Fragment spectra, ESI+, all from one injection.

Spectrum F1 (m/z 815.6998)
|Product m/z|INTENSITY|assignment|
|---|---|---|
|60.0814|5.5|C3H10N+|
|71.0734|3.1||
|81.0703|3.1||
|86.0967|28.8|C5H12N+|
|98.9843|3.6||
|124.9997|21.2|C2H6O4P+|
|184.0730|100.0|C5H15NO4P+|
|185.0765|6.5||
|629.5474|4.5||
Identity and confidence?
Fragments are those of a sphingomyelin. Mass fits SM 42:1;O2, C47H95N2O6P, as [M+H]+. Sum composition; the individual chains are not resolved. Retention 4.1 min.

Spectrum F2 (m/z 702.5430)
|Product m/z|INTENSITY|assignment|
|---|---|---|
|55.0549|9.1|C4H7+|
|57.0342|3.7||
|57.0705|7.2|C4H9+|
|60.0814|5.8|C3H10N+|
|67.0548|10.3|C5H7+|
|69.0704|11.6|C5H9+|
|71.0734|3.2||
|71.0860|3.7||
|73.0473|3.7||
|79.0546|4.5|C6H7+|
|81.0703|9.2|C6H9+|
|83.0859|8.6|C6H11+|
|86.0968|27.7|C5H12N+|
|93.0701|5.7|C7H9+|
|95.0858|9.3|C7H11+|
|97.1015|4.4|C7H13+|
|98.9843|3.8||
|107.0857|3.5||
|109.1014|3.5||
|121.1011|3.8||
|124.9997|21.2|C2H6O4P+|
|184.0730|100.0|C5H15NO4P+|
|185.0766|3.7||
|266.2831|3.1||
|339.2883|35.5||
|340.2917|7.5||
|364.2601|10.3|C18H39NO4P+|
Identity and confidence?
Composition C39H77NO7P+; not identified further. Likely class: Glycerophospholipids. Confidence 0.97. Retention 4.1 min.

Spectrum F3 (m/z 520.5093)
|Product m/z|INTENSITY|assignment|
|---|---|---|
|56.0501|4.6|C3H6N+|
|57.0705|3.4||
|67.0548|5.0|C5H7+|
|69.0704|3.5||
|79.0546|4.2|C6H7+|
|81.0703|4.2|C6H9+|
|82.0655|20.5|C5H8N+|
|93.0701|3.3||
|95.0857|4.2|C7H11+|
|96.0810|4.6|C6H10N+|
|252.2679|8.5|C17H34N+|
|264.2677|100.0||
|265.2712|18.2||
|282.2783|9.7|C18H36NO+|
|520.5082|8.0|C34H66NO2+ (precursor)|
Which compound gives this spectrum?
Lipid: Cer 18:1;O2/16:0 (C34H67NO3, [M+H-H2O]+). Retention 4.2 min.

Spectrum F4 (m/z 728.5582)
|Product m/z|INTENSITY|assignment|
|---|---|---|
|55.0549|38.0|C4H7+|
|57.0342|20.1|C3H5O+|
|57.0705|40.7|C4H9+|
|67.0548|52.7|C5H7+|
|69.0704|51.2|C5H9+|
|71.0860|22.3|C5H11+|
|79.0546|23.7|C6H7+|
|81.0703|57.1|C6H9+|
|83.0859|31.0|C6H11+|
|85.1015|13.3|C6H13+|
|86.0969|10.2|C5H12N+|
|91.0545|12.2|C7H7+|
|93.0702|27.1|C7H9+|
|95.0858|57.0|C7H11+|
|97.0650|9.0|C6H9O+|
|97.1015|20.2|C7H13+|
|107.0858|16.3|C8H11+|
|109.1012|25.2|C8H13+|
|121.1013|18.5|C9H13+|
|135.1164|11.3|C10H15+|
|184.0731|11.8|C5H15NO4P+|
|337.2725|37.6||
|339.2885|100.0|C21H39O3+|
|340.2922|17.4||
|365.3042|12.3|C23H41O3+|
|390.2761|23.6|C20H41NO4P+|
|392.2916|12.7|C20H43NO4P+|
|587.5386|14.3|C39H71O3+ loss of C2H8NO4P|
Identity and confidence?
Composition C41H79NO7P+; not identified further. Likely class: Glycerophospholipids. Confidence 0.91. Retention 4.2 min.

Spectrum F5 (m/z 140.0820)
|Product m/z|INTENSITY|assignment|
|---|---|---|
|55.0548|5.4|C4H7+ loss of C2H3N3O|
|56.0502|14.4|C3H6N+ loss of C3H4N2O|
|57.0453|14.2|C2H5N2+ loss of C4H5NO|
|57.9354|5.9||
|58.0294|19.6|C2H4NO+ loss of C4H6N2|
|58.0657|4.8|C3H8N+ loss of C3H2N2O|
|59.0610|7.4|C2H7N2+ loss of C4H3NO|
|68.0498|5.3|C4H6N+ loss of C2H4N2O|
|70.0657|12.6|C4H8N+ loss of C2H2N2O|
|71.0608|6.2|C3H7N2+ loss of C3H3NO|
|81.0450|5.1|C4H5N2+ loss of C2H5NO|
|94.0652|4.8||
|95.0607|9.8|C5H7N2+ loss of CH3NO|
|96.0809|5.5||
|97.0762|13.4|C5H9N2+ loss of HNCO|
|98.0715|100.0|C4H8N3+ loss of C2H2O|
|99.0555|24.1|C4H7N2O+ loss of C2H3N|
|99.0744|6.5||
|99.0923|5.7||
|116.9720|19.7||
|118.9672|5.0||
|121.0396|11.8||
|121.0762|9.2||
|122.0712|56.3|C6H8N3+ loss of H2O|
|138.0545|10.4||
|138.0911|5.5||
|138.1020|28.0||
|140.0815|70.0|C6H10N3O+ (precursor)|
What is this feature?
Ion C6H10N3O+, likely [M+H]+ of C6H9N3O; structure open. Confidence 0.85. Retention 4.3 min.

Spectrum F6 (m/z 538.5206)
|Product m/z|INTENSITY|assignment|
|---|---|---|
|57.0719|5.1||
|67.0563|4.4||
|69.0718|3.3||
|71.0875|3.4||
|81.0719|4.8||
|82.0617|3.9||
|82.0671|17.5||
|83.0875|3.0||
|93.0719|3.3||
|95.0875|5.8||
|96.0827|4.0||
|109.1031|3.2||
|252.2677|7.7||
|256.2626|3.1||
|264.2679|100.0|C18H34N+|
|265.2713|18.2||
|281.2944|20.7||
|282.2779|79.4||
|283.2816|17.3||
|299.3050|19.2||
|300.3084|3.5||
|520.5082|10.3|C34H66NO2+ loss of H2O|
|521.5100|3.7||
|522.5240|3.3||
What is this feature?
Lipid: Cer 18:1;O2/16:0 (C34H67NO3, [M+H]+). Retention 4.4 min.

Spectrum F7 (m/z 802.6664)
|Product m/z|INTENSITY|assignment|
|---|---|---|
|57.0705|3.4||
|60.0814|6.4|C3H10N+|
|67.0548|3.8||
|71.0735|3.1||
|81.0703|4.2|C6H9+|
|86.0968|29.3|C5H12N+|
|95.0858|4.7|C7H11+|
|98.9845|3.5||
|124.9998|19.6|C2H6O4P+|
|184.0731|100.0|C5H15NO4P+|
|185.0766|5.7||
What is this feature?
Level 3: PC O-38:1 | C46H92NO7P | [M+H]+. Retention 4.4 min.

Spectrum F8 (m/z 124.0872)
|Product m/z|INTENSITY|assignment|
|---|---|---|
|54.0345|0.7|C3H4N+ loss of C3H6N2|
|56.0501|0.8|C3H6N+ loss of C3H4N2|
|80.0500|2.3|C5H6N+ loss of CH4N2|
|81.0452|1.0|C4H5N2+ loss of C2H5N|
|82.0529|1.3||
|82.0656|1.0|C5H8N+ loss of CH2N2|
|83.0608|11.1|C4H7N2+ loss of C2H3N|
|84.0449|1.5||
|84.0559|1.3|C3H6N3+ loss of C3H4|
|95.0494|0.9||
|96.0446|1.5||
|97.0762|0.8|C5H9N2+ loss of HCN|
|107.0606|3.5|C6H7N2+ loss of NH3|
|122.0716|2.0||
|122.0965|2.6||
|124.0869|100.0|C6H10N3+ (precursor)|
Annotation?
Composition C6H10N3+; not identified further. Likely class: Diazines. Confidence 1.00. Retention 4.5 min.

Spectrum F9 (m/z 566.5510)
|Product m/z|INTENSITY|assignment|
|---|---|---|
|55.0548|5.9|C4H7+|
|57.0705|8.9|C4H9+|
|67.0549|9.1|C5H7+|
|69.0702|7.3|C5H9+|
|71.0859|6.4|C5H11+|
|79.0545|5.2|C6H7+|
|81.0702|7.7|C6H9+|
|82.0655|24.8|C5H8N+|
|93.0703|4.4|C7H9+|
|95.0856|10.6|C7H11+|
|109.1015|4.4|C8H13+|
|252.2679|6.8|C17H34N+|
|264.2679|100.0|C18H34N+|
|265.2712|18.6||
|282.2780|15.3||
|284.2942|4.2|C18H38NO+|
|548.5388|10.7|C36H70NO2+ loss of H2O|
|550.5507|6.9||
What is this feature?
Fragments are those of a ceramide. Mass fits Cer 18:1;O2/18:0, C36H71NO3, as [M+H]+. Retention 4.6 min.

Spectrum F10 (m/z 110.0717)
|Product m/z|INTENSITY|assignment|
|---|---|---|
|56.0504|1.3|C3H6N+ loss of C2H2N2|
|67.0549|1.9||
|68.0500|11.1|C4H6N+ loss of CH2N2|
|69.0452|16.3|C3H5N2+ loss of C2H3N|
|70.0296|1.2||
|70.0656|6.2|C4H8N+ loss of CN2|
|77.9992|2.3||
|80.0501|1.0||
|81.0454|0.8|C4H5N2+ loss of CH3N|
|81.0703|0.5||
|82.0657|2.4||
|83.0608|5.2|C4H7N2+ loss of HCN|
|84.0811|0.5||
|87.0043|4.7||
|88.0045|6.4||
|89.0025|1.8||
|92.0499|1.1||
|93.0449|3.2|C5H5N2+ loss of NH3|
|95.0245|0.9||
|108.0561|1.6||
|108.0809|6.5||
|110.0714|100.0|C5H8N3+ (precursor)|
Identity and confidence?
Composition C5H8N3+; not identified further. Confidence 1.00. Retention 4.6 min.

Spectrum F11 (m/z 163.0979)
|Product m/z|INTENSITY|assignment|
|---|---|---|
|54.0345|97.5|C3H4N+ loss of C5H7N3|
|62.9823|6.3||
|68.0499|7.6|C4H6N+ loss of C4H5N3|
|80.0497|7.0|C5H6N+ loss of C3H5N3|
|81.0451|64.7|C4H5N2+ loss of C4H6N2|
|82.0529|44.9||
|82.0653|7.1|C5H8N+ loss of C3H3N3|
|83.0243|11.0||
|83.0607|36.2|C4H7N2+ loss of C4H4N2|
|95.0605|21.2|C5H7N2+ loss of C3H4N2|
|107.0604|16.6|C6H7N2+ loss of C2H4N2|
|120.0557|14.7|C6H6N3+ loss of C2H5N|
|120.0807|7.0||
|121.0640|15.1|C6H7N3+•|
|121.0763|10.1|C7H9N2+ loss of CH2N2|
|122.0713|84.5|C6H8N3+ loss of C2H3N|
|123.0797|22.5|C6H9N3+•|
|123.0919|10.2|C7H11N2+ loss of CN2|
|124.0504|7.7||
|124.0866|18.0|C6H10N3+ loss of C2HN|
|136.0866|20.9|C7H10N3+ loss of HCN|
|140.0814|8.6||
|146.0711|6.9|C8H8N3+ loss of NH3|
|147.0911|13.4||
|148.0863|24.4||
|161.0819|10.7||
|161.1072|6.5||
|163.0974|100.0|C8H11N4+ (precursor)|
Annotation?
Composition C8H11N4+; not identified further. Confidence 1.00. Retention 4.6 min.

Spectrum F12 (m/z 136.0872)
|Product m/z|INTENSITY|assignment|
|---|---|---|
|54.0345|14.1|C3H4N+ loss of C4H6N2|
|56.0501|29.7|C3H6N+ loss of C4H4N2|
|68.0501|24.5|C4H6N+ loss of C3H4N2|
|69.0453|12.2|C3H5N2+ loss of C4H5N|
|70.0656|7.7|C4H8N+ loss of C3H2N2|
|79.0547|6.5|C6H7+ loss of CH3N3|
|80.0499|8.0|C5H6N+ loss of C2H4N2|
|83.0607|7.6|C4H7N2+ loss of C3H3N|
|91.0545|18.6||
|93.0450|14.6|C5H5N2+ loss of C2H5N|
|94.0402|20.4|C4H4N3+ loss of C3H6|
|94.0653|14.5|C6H8N+ loss of CH2N2|
|95.0606|49.8|C5H7N2+ loss of C2H3N|
|96.0559|19.1|C4H6N3+ loss of C3H4|
|96.0686|26.4||
|97.0765|10.1|C5H9N2+ loss of C2HN|
|108.0810|16.3||
|109.0761|41.9|C6H9N2+ loss of HCN|
|110.0350|17.3||
|110.0601|11.2||
|110.0715|15.3|C5H8N3+ loss of C2H2|
|118.0652|7.2||
|119.0353|39.6||
|119.0603|11.7|C7H7N2+ loss of NH3|
|121.0763|7.2||
|121.0884|8.0||
|134.0710|35.8||
|136.0868|100.0|C7H10N3+ (precursor)|
Which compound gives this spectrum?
Composition C7H10N3+; not identified further. Confidence 0.97. Retention 4.9 min.

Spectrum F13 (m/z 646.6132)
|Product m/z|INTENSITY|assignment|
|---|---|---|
|55.0548|3.9||
|56.0501|7.7|C3H6N+|
|57.0705|7.0|C4H9+|
|60.0449|3.6||
|67.0548|10.0|C5H7+|
|69.0704|7.3|C5H9+|
|79.0548|6.7|C6H7+|
|81.0703|10.2|C6H9+|
|82.0655|23.4|C5H8N+|
|93.0700|5.1|C7H9+|
|95.0856|9.7|C7H11+|
|96.0810|5.5|C6H10N+|
|109.1014|3.9||
|252.2674|6.5||
|262.2522|4.6|C18H32N+|
|264.2677|100.0||
|265.2717|20.0||
|282.2776|11.1||
|628.6016|9.0|C42H78NO2+ loss of H2O|
What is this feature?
Fragments are those of a ceramide. Mass fits Cer 18:1;O2/24:2, C42H79NO3, as [M+H]+. Double-bond positions are not determined. Retention 4.9 min.

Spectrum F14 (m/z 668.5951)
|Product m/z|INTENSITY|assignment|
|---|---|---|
|55.0548|5.7|C4H7+|
|57.0706|9.9|C4H9+|
|59.0610|2.3||
|60.0449|7.0|C2H6NO+|
|64.9071|1.4||
|67.0549|10.5|C5H7+|
|69.0703|8.3|C5H9+|
|71.0860|6.3|C5H11+|
|72.0444|1.3|C3H6NO+|
|74.0970|7.1|C4H12N+|
|79.0546|2.2|C6H7+|
|81.0701|8.2|C6H9+|
|83.0858|3.4|C6H11+|
|85.1013|2.7|C6H13+|
|87.0261|1.5||
|91.0543|1.5|C7H7+|
|93.0703|1.7|C7H9+|
|95.0857|7.9|C7H11+|
|97.1016|2.2|C7H13+|
|99.0444|2.6|C5H7O2+|
|109.1010|2.3|C8H13+|
|264.2681|2.3|C18H34N+|
|282.2762|1.5||
|311.2943|2.3|C20H39O2+|
|397.2939|2.7||
|523.4712|3.2|C34H62NNaO+•|
|649.6325|1.6||
|668.5975|100.0|C42H79NNaO3+ (precursor)|
What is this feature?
Lipid Cer 42:3;O2 (C42H79NO3, [M+Na]+); chains and positions are not fixed. This ion alone may not settle the call. Confidence 0.92. Retention 4.9 min.

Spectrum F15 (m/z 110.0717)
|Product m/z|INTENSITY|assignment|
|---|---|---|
|56.0508|1.3||
|66.0347|0.7|C4H4N+ loss of CH4N2|
|67.0554|1.1||
|68.0500|9.9|C4H6N+ loss of CH2N2|
|69.0452|17.0|C3H5N2+ loss of C2H3N|
|70.0656|7.8|C4H8N+ loss of CN2|
|77.9997|0.8||
|80.0503|0.8||
|81.0455|0.8|C4H5N2+ loss of CH3N|
|82.0653|1.8||
|83.0607|4.5|C4H7N2+ loss of HCN|
|87.0042|1.6||
|88.0045|2.6||
|93.0451|2.6|C5H5N2+ loss of NH3|
|108.0558|1.5||
|108.0810|3.6||
|110.0714|100.0|C5H8N3+ (precursor)|
Identity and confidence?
Composition C5H8N3+; not identified further. Confidence 1.00. Retention 5.0 min.

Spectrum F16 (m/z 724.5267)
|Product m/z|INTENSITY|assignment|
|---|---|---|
|55.0549|44.9|C4H7+|
|57.0705|64.0|C4H9+|
|60.0814|37.8|C3H10N+|
|67.0547|94.5|C5H7+|
|69.0339|19.5|C4H5O+|
|69.0704|51.1|C5H9+|
|71.0859|21.9|C5H11+|
|74.0969|38.0|C4H12N+|
|79.0547|54.2|C6H7+|
|81.0703|93.5|C6H9+|
|83.0857|28.2|C6H11+|
|91.0544|54.8|C7H7+|
|93.0701|49.3|C7H9+|
|95.0858|84.5|C7H11+|
|97.0650|18.5|C6H9O+|
|97.1015|18.2|C7H13+|
|105.0701|32.0|C8H9+|
|107.0855|24.5|C8H11+|
|109.1013|36.3|C8H13+|
|119.0853|30.3|C9H11+|
|120.9661|32.1||
|121.1010|20.8|C9H13+|
|164.0083|37.9||
|266.2837|19.1|C18H36N+|
|361.2728|100.0|C23H37O3+|
|362.2766|25.8||
|364.2597|55.9|C22H36O4+•|
|685.4310|19.3||
Identity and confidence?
Lipid PE O-36:5 (C41H74NO7P, [M+H]+); chains and positions are not fixed. Confidence 0.94. Retention 5.0 min.

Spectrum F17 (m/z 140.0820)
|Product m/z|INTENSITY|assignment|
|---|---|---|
|56.0502|14.7|C3H6N+ loss of C3H4N2O|
|57.0454|14.7|C2H5N2+ loss of C4H5NO|
|58.0294|27.6|C2H4NO+ loss of C4H6N2|
|59.0609|4.7|C2H7N2+ loss of C4H3NO|
|68.0498|4.0||
|69.0451|4.0||
|70.0658|9.3|C4H8N+ loss of C2H2N2O|
|71.0609|8.8|C3H7N2+ loss of C3H3NO|
|81.0451|6.8|C4H5N2+ loss of C2H5NO|
|82.0653|4.1|C5H8N+ loss of CH2N2O|
|83.0493|3.8||
|95.0607|9.6|C5H7N2+ loss of CH3NO|
|96.0809|3.7||
|97.0763|8.2|C5H9N2+ loss of HNCO|
|98.0715|100.0|C4H8N3+ loss of C2H2O|
|99.0555|22.9|C4H7N2O+ loss of C2H3N|
|99.0747|4.0||
|99.0921|5.0||
|100.0506|4.1|C3H6N3O+ loss of C3H4|
|100.0870|4.1||
|116.9720|10.1||
|121.0758|6.6||
|122.0712|47.9|C6H8N3+ loss of H2O|
|123.0550|3.8||
|138.0545|4.5||
|138.0908|4.4||
|138.1020|26.1||
|140.0814|54.4|C6H10N3O+ (precursor)|
What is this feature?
Composition C6H10N3O+; not identified further. Confidence 0.99. Retention 5.0 min.

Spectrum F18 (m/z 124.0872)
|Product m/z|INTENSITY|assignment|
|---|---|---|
|54.0345|0.8|C3H4N+ loss of C3H6N2|
|56.0500|0.9|C3H6N+ loss of C3H4N2|
|80.0499|1.7|C5H6N+ loss of CH4N2|
|81.0452|1.9|C4H5N2+ loss of C2H5N|
|82.0530|4.4||
|83.0608|11.5|C4H7N2+ loss of C2H3N|
|84.0446|1.1||
|84.0560|1.0||
|95.0493|0.8||
|96.0447|0.9||
|107.0605|3.6|C6H7N2+ loss of NH3|
|122.0713|2.4||
|122.0966|1.3||
|124.0869|100.0|C6H10N3+ (precursor)|
Best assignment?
Composition C6H10N3+; not identified further. Likely class: Diazines. Confidence 1.00. Retention 5.1 min.

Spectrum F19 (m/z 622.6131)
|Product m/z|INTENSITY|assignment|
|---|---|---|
|55.0548|4.1|C4H7+|
|56.0501|3.4||
|57.0705|7.9|C4H9+|
|67.0547|6.1|C5H7+|
|69.0704|4.5|C5H9+|
|79.0545|4.0|C6H7+|
|81.0702|7.3|C6H9+|
|82.0655|19.2|C5H8N+|
|88.0217|6.0||
|93.0701|5.1|C7H9+|
|95.0856|5.9|C7H11+|
|96.0810|5.2|C6H10N+|
|116.0526|8.8||
|252.2672|6.8||
|264.2677|100.0||
|265.2711|16.8||
|282.2788|8.5|C18H36NO+|
|358.9779|6.1||
|604.6012|8.4|C40H78NO2+ loss of H2O|
Identity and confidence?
Head-group and chain ions give ceramide: Cer 18:1;O2/22:0, C40H79NO3, [M+H]+. Retention 5.2 min.

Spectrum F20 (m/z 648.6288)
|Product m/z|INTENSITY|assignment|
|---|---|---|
|55.0549|3.6||
|56.0501|4.2|C3H6N+|
|57.0704|3.4||
|67.0548|6.2|C5H7+|
|69.0704|3.9||
|79.0547|4.9|C6H7+|
|81.0702|4.6|C6H9+|
|82.0655|22.9|C5H8N+|
|93.0701|4.7|C7H9+|
|95.0858|5.2|C7H11+|
|96.0810|4.8|C6H10N+|
|252.2677|6.8||
|262.2522|3.0||
|264.2677|100.0||
|265.2712|16.8||
|282.2780|9.5||
|630.6147|5.8||
|631.6151|3.3||
What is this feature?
Lipid: Cer 18:1;O2/24:1 (C42H81NO3, [M+H]+). Double-bond positions are not determined. Retention 5.3 min.

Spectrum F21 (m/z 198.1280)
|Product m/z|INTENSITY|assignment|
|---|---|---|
|55.0548|5.0|C4H7+ loss of C10H9N|
|58.0658|4.9|C3H8N+ loss of C11H8|
|67.0548|3.9||
|69.0705|4.7|C5H9+ loss of C9H7N|
|74.0970|17.4||
|81.0703|3.9||
|83.0857|3.8||
|86.0604|3.7||
|91.0545|100.0|C7H7+ loss of C7H9N|
|92.0580|7.3||
|95.0859|5.5|C7H11+ loss of C7H5N|
|100.0760|5.8||
|110.0711|3.4||
|155.0920|3.6||
|181.1003|4.8||
|198.1274|10.8|C14H16N+ (precursor)|
Which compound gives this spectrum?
Composition C14H16N+; not identified further. Likely class: Benzene and substituted derivatives. Confidence 1.00. Retention 5.4 min.

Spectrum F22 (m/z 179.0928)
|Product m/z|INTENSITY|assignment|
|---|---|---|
|56.0137|24.9|C2H2NO+ loss of C6H9N3|
|56.0500|13.8|C3H6N+ loss of C5H5N3O|
|68.0500|16.6|C4H6N+ loss of C4H5N3O|
|70.0364|12.8||
|88.0219|36.0||
|91.0546|19.4||
|95.0605|47.2|C5H7N2+ loss of C3H4N2O|
|96.0560|16.4|C4H6N3+ loss of C4H5NO|
|97.0399|14.2|C4H5N2O+ loss of C4H6N2|
|97.0762|12.0|C5H9N2+ loss of C3H2N2O|
|109.0761|14.6|C6H9N2+ loss of C2H2N2O|
|110.0713|26.0|C5H8N3+ loss of C3H3NO|
|116.0530|15.8||
|116.9717|17.8||
|119.0495|15.1||
|120.0555|12.0|C6H6N3+ loss of C2H5NO|
|120.0807|18.7||
|121.0760|16.2|C7H9N2+ loss of CH2N2O|
|135.0914|10.6||
|136.0868|30.1|C7H10N3+ loss of HNCO|
|137.0819|100.0|C6H9N4+ loss of C2H2O|
|137.1069|13.2||
|138.0664|16.0|C6H8N3O+ loss of C2H3N|
|138.1017|24.6||
|139.0975|15.1||
|139.9880|14.1||
|162.1023|10.8||
|179.0934|28.6|C8H11N4O+ (precursor)|
Best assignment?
Composition C8H11N4O+; not identified further. Confidence 0.91. Retention 5.4 min.
Chance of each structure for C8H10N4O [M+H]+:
- 5-methyl-3-[(4-methylpyrazol-1-yl)methyl]-1,2,4-oxadiazole, Cc1cnn(Cc2noc(C)n2)c1 (0.07)
- 5-methyl-3-[(5-methylpyrazol-1-yl)methyl]-1,2,4-oxadiazole, Cc1nc(Cn2nccc2C)no1 (0.05)
- none of these (0.88)

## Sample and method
Mass spectrometer: Q Exactive Plus
Preparation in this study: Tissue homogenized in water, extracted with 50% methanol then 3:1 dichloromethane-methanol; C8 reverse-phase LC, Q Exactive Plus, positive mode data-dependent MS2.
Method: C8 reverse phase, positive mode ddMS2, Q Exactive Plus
Run type: standard
Study: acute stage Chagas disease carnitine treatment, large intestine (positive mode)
